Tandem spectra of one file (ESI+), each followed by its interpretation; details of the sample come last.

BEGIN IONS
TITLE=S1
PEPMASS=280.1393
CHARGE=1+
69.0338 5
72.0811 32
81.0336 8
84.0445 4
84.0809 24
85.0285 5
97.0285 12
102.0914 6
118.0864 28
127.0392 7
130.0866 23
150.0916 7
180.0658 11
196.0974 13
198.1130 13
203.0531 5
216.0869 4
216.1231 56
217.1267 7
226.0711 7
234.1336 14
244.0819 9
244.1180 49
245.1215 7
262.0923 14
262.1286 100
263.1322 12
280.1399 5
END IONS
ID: Likely formula C11H21NO7 ([M+H]+, ion C11H22NO7+). Likely class: Carboxylic acids and derivatives. It comes off at 18 s.
Annotated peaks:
69.0338 = C4H5O+
72.0811 = C4H10N+
81.0336 = C5H5O+
84.0445 = C4H6NO+
84.0809 = C5H10N+
85.0285 = C4H5O2+
97.0285 = C5H5O2+
102.0914 = C5H12NO+
118.0864 = C5H12NO2+
127.0392 = C6H7O3+
130.0866 = C6H12NO2+
150.0916 = C9H12NO+
180.0658 = C9H10NO3+
196.0974 = C10H14NO3+ (loss of CH8O4)
198.1130 = C10H16NO3+ (loss of CH6O4)
216.0869 = C9H14NO5+ (loss of C2H8O2)
216.1231 = C10H18NO4+ (loss of CH2O2 + H2O)
234.1336 = C10H20NO5+ (loss of CH2O2)
244.1180 = C11H18NO5+ (loss of 2 H2O)
262.1286 = C11H20NO6+ (loss of H2O)
280.1399 = C11H22NO7+ (precursor)
Structure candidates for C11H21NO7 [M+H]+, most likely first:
N-(1-Deoxy-1-fructosyl)valine, CC(C)C(NCC1(O)OC(CO)C(O)C1O)C(=O)O (0.16)
CC(C)C(NCC(=O)C(O)C(O)C(O)CO)C(=O)O (0.08)
N-(1-deoxy-fructopyranos-1-yl)-valine betaine, CC(C)C(NCC1(O)OCC(O)C(O)C1O)C(=O)O (0.07)
something else (0.69)

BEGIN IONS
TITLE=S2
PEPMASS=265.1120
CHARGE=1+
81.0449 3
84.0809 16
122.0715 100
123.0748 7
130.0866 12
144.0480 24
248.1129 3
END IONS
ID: Composition C12H17N4OS+; not identified further. Likely class: Diazines. It comes off at 18 s.
Annotated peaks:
84.0809 = C5H10N+
122.0715 = C6H8N3+
144.0480 = C6H10NOS+

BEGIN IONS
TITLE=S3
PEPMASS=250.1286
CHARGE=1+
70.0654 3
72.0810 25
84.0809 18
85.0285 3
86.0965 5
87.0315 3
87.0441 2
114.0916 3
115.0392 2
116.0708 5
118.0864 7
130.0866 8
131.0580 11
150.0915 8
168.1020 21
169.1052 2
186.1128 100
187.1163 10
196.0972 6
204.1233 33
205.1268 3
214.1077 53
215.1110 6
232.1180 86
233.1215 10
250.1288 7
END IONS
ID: Likely formula C10H19NO6 ([M+H]+, ion C10H20NO6+). Likely class: Carboxylic acids and derivatives. It comes off at 18 s.
Annotated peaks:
72.0810 = C4H10N+
84.0809 = C5H10N+
86.0965 = C5H12N+
116.0708 = C5H10NO2+
118.0864 = C5H12NO2+
130.0866 = C6H12NO2+
150.0915 = C9H12NO+
168.1020 = C9H14NO2+ (loss of CH6O4)
186.1128 = C9H16NO3+ (loss of CH2O2 + H2O)
196.0972 = C10H14NO3+ (loss of 3 H2O)
204.1233 = C9H18NO4+ (loss of CH2O2)
214.1077 = C10H16NO4+ (loss of 2 H2O)
232.1180 = C10H18NO5+ (loss of H2O)
250.1288 = C10H20NO6+ (precursor)
Structure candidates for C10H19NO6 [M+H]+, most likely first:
CC(C)C(NCC1(O)OCC(O)C1O)C(=O)O (in silico) (0.14)
CC(C)C(NCC(=O)C(O)C(O)CO)C(=O)O (0.13)
O=C(O)CCCCNCC1(O)OCC(O)C1O (0.04)
something else (0.69)

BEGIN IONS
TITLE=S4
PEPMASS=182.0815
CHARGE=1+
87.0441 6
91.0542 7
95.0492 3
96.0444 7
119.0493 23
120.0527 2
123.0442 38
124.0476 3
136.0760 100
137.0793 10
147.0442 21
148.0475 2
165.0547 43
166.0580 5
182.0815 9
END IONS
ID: [M+H]+, C9H11NO3, NC(Cc1ccc(O)cc1)C(=O)O, Tyrosine [level 2]. Class: Carboxylic acids and derivatives. It comes off at 19 s.
Annotated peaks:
91.0542 = C7H7+ (loss of C2H5NO3)
95.0492 = C6H7O+ (loss of C3H5NO2)
119.0493 = C8H7O+ (loss of CH5NO2)
123.0442 = C7H7O2+ (loss of C2H5NO)
136.0760 = C8H10NO+ (loss of CH2O2)
147.0442 = C9H7O2+ (loss of H2O + NH3)
165.0547 = C9H9O3+ (loss of NH3)
182.0815 = C9H12NO3+ (precursor)

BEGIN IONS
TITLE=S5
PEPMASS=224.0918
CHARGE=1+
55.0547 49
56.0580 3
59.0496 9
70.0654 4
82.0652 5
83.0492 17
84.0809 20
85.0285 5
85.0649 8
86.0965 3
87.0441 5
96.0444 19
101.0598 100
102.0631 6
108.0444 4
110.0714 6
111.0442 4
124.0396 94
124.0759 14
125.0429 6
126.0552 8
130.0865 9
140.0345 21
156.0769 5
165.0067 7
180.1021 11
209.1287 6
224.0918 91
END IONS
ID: Likely formula C11H14NO4 ([M]+, ion C11H14NO4+). It comes off at 21 s.
Annotated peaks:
55.0547 = C4H7+
59.0496 = C3H7O+
70.0654 = C4H8N+
82.0652 = C5H8N+
83.0492 = C5H7O+
84.0809 = C5H10N+
85.0285 = C4H5O2+
85.0649 = C5H9O+
87.0441 = C4H7O2+
96.0444 = C5H6NO+
101.0598 = C5H9O2+
124.0396 = C6H6NO2+
124.0759 = C7H10NO+
126.0552 = C6H8NO2+ (loss of C5H6O2)
140.0345 = C6H6NO3+ (loss of C5H8O)
180.1021 = C10H14NO2+ (loss of CO2)
224.0918 = C11H14NO4+ (precursor)
Structure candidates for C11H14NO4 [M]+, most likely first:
O=C(O)CCCC[n+]1cccc(C(=O)O)c1 (in silico) (0.16)
something else (0.84)

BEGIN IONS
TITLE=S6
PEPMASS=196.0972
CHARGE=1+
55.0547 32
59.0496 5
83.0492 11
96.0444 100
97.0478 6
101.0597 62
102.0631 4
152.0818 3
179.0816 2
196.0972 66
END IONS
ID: Composition C10H14NO3+; not identified further. It comes off at 21 s.
Annotated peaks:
55.0547 = C4H7+
59.0496 = C3H7O+
83.0492 = C5H7O+
96.0444 = C5H6NO+
101.0597 = C5H9O2+ (loss of C5H5NO)
196.0972 = C10H14NO3+ (precursor)
Structure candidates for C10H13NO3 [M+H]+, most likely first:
5-(4-oxo-1-pyridinyl)pentanoic acid, O=C(O)CCCCn1ccc(=O)cc1 (0.14)
O=C([O-])CCCC[n+]1cccc(O)c1 (in silico) (0.03)
something else (0.83)

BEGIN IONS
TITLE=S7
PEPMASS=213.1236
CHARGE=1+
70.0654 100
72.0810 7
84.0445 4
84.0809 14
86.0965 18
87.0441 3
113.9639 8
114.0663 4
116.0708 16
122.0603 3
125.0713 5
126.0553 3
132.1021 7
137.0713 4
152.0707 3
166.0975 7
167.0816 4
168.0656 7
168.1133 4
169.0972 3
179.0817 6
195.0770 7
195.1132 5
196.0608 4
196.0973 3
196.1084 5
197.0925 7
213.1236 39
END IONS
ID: Likely formula C10H16N2O3 ([M+H]+, ion C10H17N2O3+). Likely class: Carboxylic acids and derivatives. It comes off at 22 s.
Annotated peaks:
70.0654 = C4H8N+
72.0810 = C4H10N+
84.0445 = C4H6NO+
84.0809 = C5H10N+
86.0965 = C5H12N+
116.0708 = C5H10NO2+ (loss of C5H7NO)
125.0713 = C6H9N2O+ (loss of C4H8O2)
132.1021 = C6H14NO2+ (loss of C4H3NO)
168.0656 = C8H10NO3+ (loss of C2H7N)
179.0817 = C9H11N2O2+ (loss of CH6O)
195.1132 = C10H15N2O2+ (loss of H2O)
197.0925 = C9H13N2O3+ (loss of CH4)
213.1236 = C10H17N2O3+ (precursor)
Structure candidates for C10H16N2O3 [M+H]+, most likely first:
Pro-Pro, O=C(O)C1CCCN1C(=O)C1CCCN1 (0.44)
something else (0.56)

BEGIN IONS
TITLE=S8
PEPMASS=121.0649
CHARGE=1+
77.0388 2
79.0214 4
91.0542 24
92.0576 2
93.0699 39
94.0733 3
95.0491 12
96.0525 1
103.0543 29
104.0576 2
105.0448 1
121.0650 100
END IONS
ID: Composition C8H9O+; not identified further. It comes off at 22 s.
Annotated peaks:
77.0388 = C6H5+ (loss of C2H4O)
91.0542 = C7H7+ (loss of CH2O)
93.0699 = C7H9+ (loss of CO)
95.0491 = C6H7O+ (loss of C2H2)
103.0543 = C8H7+ (loss of H2O)
121.0650 = C8H9O+ (precursor)

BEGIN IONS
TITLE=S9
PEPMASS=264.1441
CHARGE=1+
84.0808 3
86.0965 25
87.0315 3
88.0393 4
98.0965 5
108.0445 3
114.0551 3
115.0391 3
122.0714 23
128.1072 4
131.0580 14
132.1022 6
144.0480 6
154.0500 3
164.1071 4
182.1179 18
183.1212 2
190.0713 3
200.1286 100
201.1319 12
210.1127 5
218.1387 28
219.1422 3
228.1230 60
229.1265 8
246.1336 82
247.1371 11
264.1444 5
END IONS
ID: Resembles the [M+H]+ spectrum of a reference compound (CC(C)CC(NC(C=O)C(O)C(O)C(O)CO)C(=O)O, m/z 294.1547); the precursor differs by -CH2O. 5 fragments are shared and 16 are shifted. That gives C11H21NO6 ([M+H]+). The link is tentative. It comes off at 22 s.
Annotated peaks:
86.0965 = C5H12N+
88.0393 = C3H6NO2+
98.0965 = C6H12N+
114.0551 = C5H8NO2+
128.1072 = C7H14NO+
132.1022 = C6H14NO2+
164.1071 = C10H14NO+
182.1179 = C10H16NO2+ (loss of CH6O4)
190.0713 = C7H12NO5+ (loss of C4H10O)
200.1286 = C10H18NO3+ (loss of CH2O2 + H2O)
210.1127 = C11H16NO3+ (loss of 3 H2O)
218.1387 = C10H20NO4+ (loss of CH2O2)
228.1230 = C11H18NO4+ (loss of 2 H2O)
246.1336 = C11H20NO5+ (loss of H2O)
264.1444 = C11H22NO6+ (precursor)

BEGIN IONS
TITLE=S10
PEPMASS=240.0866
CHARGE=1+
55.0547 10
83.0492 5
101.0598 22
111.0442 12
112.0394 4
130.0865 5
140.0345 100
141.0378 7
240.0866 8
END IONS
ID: Likely formula C11H13NO5 ([M+H]+, ion C11H14NO5+). Likely class: Pyridines and derivatives. It comes off at 23 s.
Annotated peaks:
55.0547 = C4H7+
83.0492 = C5H7O+
101.0598 = C5H9O2+
111.0442 = C6H7O2+
140.0345 = C6H6NO3+
240.0866 = C11H14NO5+ (precursor)

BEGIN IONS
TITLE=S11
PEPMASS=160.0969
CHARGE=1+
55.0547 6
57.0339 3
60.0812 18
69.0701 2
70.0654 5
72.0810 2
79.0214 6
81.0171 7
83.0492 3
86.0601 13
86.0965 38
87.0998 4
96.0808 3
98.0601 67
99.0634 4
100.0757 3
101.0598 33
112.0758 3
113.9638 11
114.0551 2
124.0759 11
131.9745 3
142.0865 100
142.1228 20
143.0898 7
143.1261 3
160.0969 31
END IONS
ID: Likely formula C7H13NO3 ([M+H]+, ion C7H14NO3+). Likely class: Pyrrolidines. It comes off at 23 s.
Annotated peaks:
55.0547 = C4H7+
60.0812 = C3H10N+
70.0654 = C4H8N+ (loss of C3H6O3)
86.0601 = C4H8NO+ (loss of C3H6O2)
86.0965 = C5H12N+ (loss of C2H2O3)
98.0601 = C5H8NO+ (loss of C2H6O2)
101.0598 = C5H9O2+ (loss of C2H5NO)
124.0759 = C7H10NO+ (loss of 2 H2O)
142.0865 = C7H12NO2+ (loss of H2O)
160.0969 = C7H14NO3+ (precursor)
Structure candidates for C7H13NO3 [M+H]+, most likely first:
1-(2,3-dihydroxypropyl)pyrrolidin-2-one, O=C1CCCN1CC(O)CO (in silico) (0.19)
something else (0.81)

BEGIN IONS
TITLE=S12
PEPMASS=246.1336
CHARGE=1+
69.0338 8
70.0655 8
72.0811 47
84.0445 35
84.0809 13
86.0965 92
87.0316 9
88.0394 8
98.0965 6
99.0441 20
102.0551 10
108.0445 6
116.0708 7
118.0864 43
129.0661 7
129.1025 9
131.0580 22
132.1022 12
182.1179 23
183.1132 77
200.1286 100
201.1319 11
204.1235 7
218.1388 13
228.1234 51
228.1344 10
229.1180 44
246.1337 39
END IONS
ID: Composition C11H20NO5+; not identified further. Likely class: Carboxylic acids and derivatives. It comes off at 24 s.
Annotated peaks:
69.0338 = C4H5O+
70.0655 = C4H8N+
72.0811 = C4H10N+
84.0445 = C4H6NO+
84.0809 = C5H10N+
86.0965 = C5H12N+
88.0394 = C3H6NO2+
98.0965 = C6H12N+
99.0441 = C5H7O2+
102.0551 = C4H8NO2+
108.0445 = C6H6NO+
116.0708 = C5H10NO2+
118.0864 = C5H12NO2+
132.1022 = C6H14NO2+
182.1179 = C10H16NO2+ (loss of CH2O2 + H2O)
200.1286 = C10H18NO3+ (loss of CH2O2)
204.1235 = C9H18NO4+ (loss of C2H2O)
218.1388 = C10H20NO4+ (loss of CO)
228.1234 = C11H18NO4+ (loss of H2O)
246.1337 = C11H20NO5+ (precursor)

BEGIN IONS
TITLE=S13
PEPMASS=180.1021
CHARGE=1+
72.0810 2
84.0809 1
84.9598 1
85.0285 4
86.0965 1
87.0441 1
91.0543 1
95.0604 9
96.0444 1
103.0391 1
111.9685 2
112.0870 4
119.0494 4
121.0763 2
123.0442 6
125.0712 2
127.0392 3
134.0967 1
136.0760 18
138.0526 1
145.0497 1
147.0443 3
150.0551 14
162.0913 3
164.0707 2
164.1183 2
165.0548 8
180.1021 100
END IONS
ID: Composition C10H14NO2+; not identified further. Possibly formed in the source. It comes off at 25 s.
Annotated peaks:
72.0810 = C4H10N+
84.0809 = C5H10N+ (loss of C5H4O2)
85.0285 = C4H5O2+ (loss of C6H9N)
87.0441 = C4H7O2+ (loss of C6H7N)
91.0543 = C7H7+ (loss of C3H7NO2)
96.0444 = C5H6NO+ (loss of C5H8O)
119.0494 = C8H7O+ (loss of C2H7NO)
123.0442 = C7H7O2+ (loss of C3H7N)
134.0967 = C9H12N+ (loss of CH2O2)
136.0760 = C8H10NO+ (loss of C2H4O)
150.0551 = C8H8NO2+ (loss of C2H6)
162.0913 = C10H12NO+ (loss of H2O)
164.0707 = C9H10NO2+ (loss of CH4)
180.1021 = C10H14NO2+ (precursor)

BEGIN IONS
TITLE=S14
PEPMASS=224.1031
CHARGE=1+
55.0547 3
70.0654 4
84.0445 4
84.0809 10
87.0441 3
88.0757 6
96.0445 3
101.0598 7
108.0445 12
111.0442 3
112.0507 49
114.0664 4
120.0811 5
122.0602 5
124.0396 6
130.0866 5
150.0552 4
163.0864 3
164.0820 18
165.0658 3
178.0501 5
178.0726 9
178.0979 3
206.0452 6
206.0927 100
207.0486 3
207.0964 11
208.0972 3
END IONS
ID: Composition C10H14N3O3+; not identified further. It comes off at 26 s.
Annotated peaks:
70.0654 = C4H8N+
84.0809 = C5H10N+
88.0757 = C4H10NO+
101.0598 = C5H9O2+
108.0445 = C6H6NO+
112.0507 = C4H6N3O+
114.0664 = C4H8N3O+
120.0811 = C8H10N+
122.0602 = C7H8NO+
124.0396 = C6H6NO2+
130.0866 = C6H12NO2+ (loss of C4H2N2O)
164.0820 = C8H10N3O+ (loss of C2H4O2)
178.0501 = C9H8NO3+ (loss of CH6N2)
206.0927 = C10H12N3O2+ (loss of H2O)

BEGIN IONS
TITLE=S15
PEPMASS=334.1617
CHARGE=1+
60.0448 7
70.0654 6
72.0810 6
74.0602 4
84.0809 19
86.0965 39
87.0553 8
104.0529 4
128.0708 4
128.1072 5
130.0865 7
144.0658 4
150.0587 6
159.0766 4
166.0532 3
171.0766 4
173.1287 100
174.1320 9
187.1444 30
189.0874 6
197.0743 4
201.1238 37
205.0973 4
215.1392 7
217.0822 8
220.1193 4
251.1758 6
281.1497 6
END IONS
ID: Likely formula C13H23N3O7 ([M+H]+, ion C13H24N3O7+). It comes off at 28 s.
Annotated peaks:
60.0448 = C2H6NO+
70.0654 = C4H8N+
72.0810 = C4H10N+
84.0809 = C5H10N+
86.0965 = C5H12N+
87.0553 = C3H7N2O+
128.1072 = C7H14NO+
130.0865 = C6H12NO2+
173.1287 = C8H17N2O2+
187.1444 = C9H19N2O2+
189.0874 = C7H13N2O4+
201.1238 = C9H17N2O3+
205.0973 = C11H13N2O2+
215.1392 = C10H19N2O3+
217.0822 = C8H13N2O5+

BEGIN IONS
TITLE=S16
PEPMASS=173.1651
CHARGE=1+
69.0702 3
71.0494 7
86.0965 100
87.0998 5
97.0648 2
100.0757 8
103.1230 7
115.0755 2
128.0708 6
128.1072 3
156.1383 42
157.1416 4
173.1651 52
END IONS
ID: Likely formula C9H20N2O ([M+H]+, ion C9H21N2O+). Likely class: Carboximidic acids and derivatives. It comes off at 28 s.
Annotated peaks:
71.0494 = C4H7O+
86.0965 = C5H12N+ (loss of C4H9NO)
100.0757 = C5H10NO+ (loss of C4H11N)
103.1230 = C5H15N2+ (loss of C4H6O)
156.1383 = C9H18NO+ (loss of NH3)
173.1651 = C9H21N2O+ (precursor)
Structure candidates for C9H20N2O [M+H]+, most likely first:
N-(5-aminopentyl)butanamide, CCCC(=O)NCCCCCN (in silico) (0.11)
N-(5-aminopentyl)-2-methylpropanamide, CC(C)C(=O)NCCCCCN (0.05)
something else (0.84)

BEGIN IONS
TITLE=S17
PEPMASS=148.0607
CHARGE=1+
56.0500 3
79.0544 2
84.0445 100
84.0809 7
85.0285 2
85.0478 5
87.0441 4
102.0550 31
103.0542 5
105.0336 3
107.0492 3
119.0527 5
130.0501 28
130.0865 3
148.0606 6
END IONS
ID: Neutral formula C5H9NO4 ([M+H]+); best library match glutamic acid, SMILES NC(CCC(=O)O)C(=O)O. Class: Organic acids and derivatives > Carboxylic acids and derivatives. It comes off at 29 s.
Annotated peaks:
56.0500 = C3H6N+ (loss of C2H4O4)
84.0445 = C4H6NO+ (loss of CH2O2 + H2O)
85.0285 = C4H5O2+ (loss of CH5NO2)
102.0550 = C4H8NO2+ (loss of CH2O2)
130.0501 = C5H8NO3+ (loss of H2O)
148.0606 = C5H10NO4+ (precursor)

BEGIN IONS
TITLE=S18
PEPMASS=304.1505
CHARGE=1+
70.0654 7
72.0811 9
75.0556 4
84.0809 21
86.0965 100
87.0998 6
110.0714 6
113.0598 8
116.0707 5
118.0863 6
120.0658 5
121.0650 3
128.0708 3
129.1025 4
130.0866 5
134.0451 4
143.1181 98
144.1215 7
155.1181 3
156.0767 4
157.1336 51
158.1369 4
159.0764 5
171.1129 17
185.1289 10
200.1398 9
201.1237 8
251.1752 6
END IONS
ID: Likely formula C12H21N3O6 ([M+H]+, ion C12H22N3O6+). It comes off at 29 s.
Annotated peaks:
70.0654 = C4H8N+
72.0811 = C4H10N+
84.0809 = C5H10N+
86.0965 = C5H12N+
110.0714 = C5H8N3+
113.0598 = C6H9O2+
116.0707 = C5H10NO2+
118.0863 = C5H12NO2+
120.0658 = C4H10NO3+
130.0866 = C6H12NO2+
134.0451 = C4H8NO4+
143.1181 = C7H15N2O+
157.1336 = C8H17N2O+
159.0764 = C6H11N2O3+
171.1129 = C8H15N2O2+
185.1289 = C9H17N2O2+
200.1398 = C9H18N3O2+
201.1237 = C9H17N2O3+
Structure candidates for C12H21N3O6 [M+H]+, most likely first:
Gly-Ile-Asp, CCC(C)C(NC(=O)CN)C(=O)NC(CC(=O)O)C(=O)O (0.10)
Gly-Leu-Asp, CC(C)CC(NC(=O)CN)C(=O)NC(CC(=O)O)C(=O)O (0.06)
something else (0.84)

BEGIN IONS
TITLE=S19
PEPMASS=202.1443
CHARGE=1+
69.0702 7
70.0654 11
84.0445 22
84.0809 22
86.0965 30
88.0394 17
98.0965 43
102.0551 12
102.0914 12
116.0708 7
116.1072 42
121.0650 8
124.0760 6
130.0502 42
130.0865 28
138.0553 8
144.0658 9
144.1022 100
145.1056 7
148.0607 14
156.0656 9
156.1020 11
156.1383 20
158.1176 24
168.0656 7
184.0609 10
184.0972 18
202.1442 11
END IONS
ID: Likely formula C10H19NO3 ([M+H]+, ion C10H20NO3+). Likely class: Carboxylic acids and derivatives. It comes off at 29 s.
Annotated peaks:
69.0702 = C5H9+
70.0654 = C4H8N+
84.0445 = C4H6NO+
84.0809 = C5H10N+
86.0965 = C5H12N+
88.0394 = C3H6NO2+
98.0965 = C6H12N+
102.0551 = C4H8NO2+
102.0914 = C5H12NO+
116.0708 = C5H10NO2+ (loss of C5H10O)
116.1072 = C6H14NO+ (loss of C4H6O2)
121.0650 = C8H9O+ (loss of C2H11NO2)
124.0760 = C7H10NO+ (loss of C3H10O2)
130.0502 = C5H8NO3+ (loss of C5H12)
130.0865 = C6H12NO2+ (loss of C4H8O)
144.0658 = C6H10NO3+ (loss of C4H10)
144.1022 = C7H14NO2+ (loss of C3H6O)
156.1020 = C8H14NO2+ (loss of C2H6O)
156.1383 = C9H18NO+ (loss of CH2O2)
158.1176 = C8H16NO2+ (loss of C2H4O)
202.1442 = C10H20NO3+ (precursor)
Structure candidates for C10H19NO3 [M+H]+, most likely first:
CCC(C)C(NCCC(C)=O)C(=O)O (in silico) (0.05)
CC(=O)CC(C)NC(C(=O)O)C(C)C (0.05)
CC(=O)CCNC(CC(C)C)C(=O)O (in silico) (0.04)
something else (0.86)

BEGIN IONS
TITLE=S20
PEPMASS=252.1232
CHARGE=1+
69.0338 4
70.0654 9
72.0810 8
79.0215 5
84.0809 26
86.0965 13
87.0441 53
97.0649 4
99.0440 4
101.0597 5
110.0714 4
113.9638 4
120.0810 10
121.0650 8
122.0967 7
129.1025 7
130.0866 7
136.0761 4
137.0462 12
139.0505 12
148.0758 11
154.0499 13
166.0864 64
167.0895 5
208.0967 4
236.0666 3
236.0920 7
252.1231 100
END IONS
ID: Composition C13H18NO4+; not identified further. It comes off at 30 s.
Annotated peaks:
69.0338 = C4H5O+
70.0654 = C4H8N+
72.0810 = C4H10N+
84.0809 = C5H10N+
86.0965 = C5H12N+
87.0441 = C4H7O2+
97.0649 = C6H9O+
99.0440 = C5H7O2+
101.0597 = C5H9O2+
120.0810 = C8H10N+
121.0650 = C8H9O+
122.0967 = C8H12N+
130.0866 = C6H12NO2+
136.0761 = C8H10NO+
148.0758 = C9H10NO+
154.0499 = C7H8NO3+ (loss of C6H10O)
166.0864 = C9H12NO2+ (loss of C4H6O2)
208.0967 = C11H14NO3+ (loss of C2H4O)
236.0920 = C12H14NO4+ (loss of CH4)
252.1231 = C13H18NO4+ (precursor)

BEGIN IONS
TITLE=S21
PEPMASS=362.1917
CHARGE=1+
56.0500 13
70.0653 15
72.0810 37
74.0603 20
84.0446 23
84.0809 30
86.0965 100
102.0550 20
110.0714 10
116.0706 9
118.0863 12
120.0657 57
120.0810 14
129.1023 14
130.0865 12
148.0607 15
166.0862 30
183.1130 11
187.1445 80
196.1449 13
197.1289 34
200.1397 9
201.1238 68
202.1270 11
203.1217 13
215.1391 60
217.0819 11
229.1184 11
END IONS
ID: Likely formula C15H27N3O7 ([M+H]+, ion C15H28N3O7+). Likely class: Polypeptides. It comes off at 30 s.
Annotated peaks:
56.0500 = C3H6N+
70.0653 = C4H8N+
72.0810 = C4H10N+
74.0603 = C3H8NO+
84.0446 = C4H6NO+
84.0809 = C5H10N+
86.0965 = C5H12N+
102.0550 = C4H8NO2+
110.0714 = C5H8N3+
116.0706 = C5H10NO2+
118.0863 = C5H12NO2+
120.0657 = C4H10NO3+
120.0810 = C8H10N+
129.1023 = C6H13N2O+
130.0865 = C6H12NO2+
148.0607 = C5H10NO4+
166.0862 = C9H12NO2+
183.1130 = C9H15N2O2+
187.1445 = C9H19N2O2+
196.1449 = C10H18N3O+
197.1289 = C10H17N2O2+
200.1397 = C9H18N3O2+
201.1238 = C9H17N2O3+
215.1391 = C10H19N2O3+
217.0819 = C8H13N2O5+
229.1184 = C10H17N2O4+
Structure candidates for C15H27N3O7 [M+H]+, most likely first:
Leu-Thr-Glu, CC(C)CC(N)C(=O)NC(C(=O)NC(CCC(=O)O)C(=O)O)C(C)O (0.12)
Ile-Thr-Glu, CCC(C)C(N)C(=O)NC(C(=O)NC(CCC(=O)O)C(=O)O)C(C)O (0.09)
something else (0.79)

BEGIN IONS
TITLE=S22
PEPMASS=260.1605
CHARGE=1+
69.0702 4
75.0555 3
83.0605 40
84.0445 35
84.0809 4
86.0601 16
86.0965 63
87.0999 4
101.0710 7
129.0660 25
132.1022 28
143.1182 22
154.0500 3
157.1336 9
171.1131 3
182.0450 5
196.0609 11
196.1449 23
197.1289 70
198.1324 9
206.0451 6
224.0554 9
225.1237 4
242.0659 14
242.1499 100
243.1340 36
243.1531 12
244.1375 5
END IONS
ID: Likely formula C11H21N3O4 ([M+H]+, ion C11H22N3O4+). Likely class: Carboxylic acids and derivatives. It comes off at 32 s.
Annotated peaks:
83.0605 = C4H7N2+
84.0445 = C4H6NO+
84.0809 = C5H10N+
86.0601 = C4H8NO+
86.0965 = C5H12N+
101.0710 = C4H9N2O+
129.0660 = C5H9N2O2+
132.1022 = C6H14NO2+
143.1182 = C7H15N2O+
157.1336 = C8H17N2O+
196.1449 = C10H18N3O+ (loss of CH2O2 + H2O)
197.1289 = C10H17N2O2+ (loss of CH5NO2)
242.1499 = C11H20N3O3+ (loss of H2O)
243.1340 = C11H19N2O4+ (loss of NH3)
Structure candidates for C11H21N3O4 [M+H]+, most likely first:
Gln-Ile, CCC(C)C(NC(=O)C(N)CCC(N)=O)C(=O)O (0.10)
Gln-Leu, CC(C)CC(NC(=O)C(N)CCC(N)=O)C(=O)O (0.06)
something else (0.84)
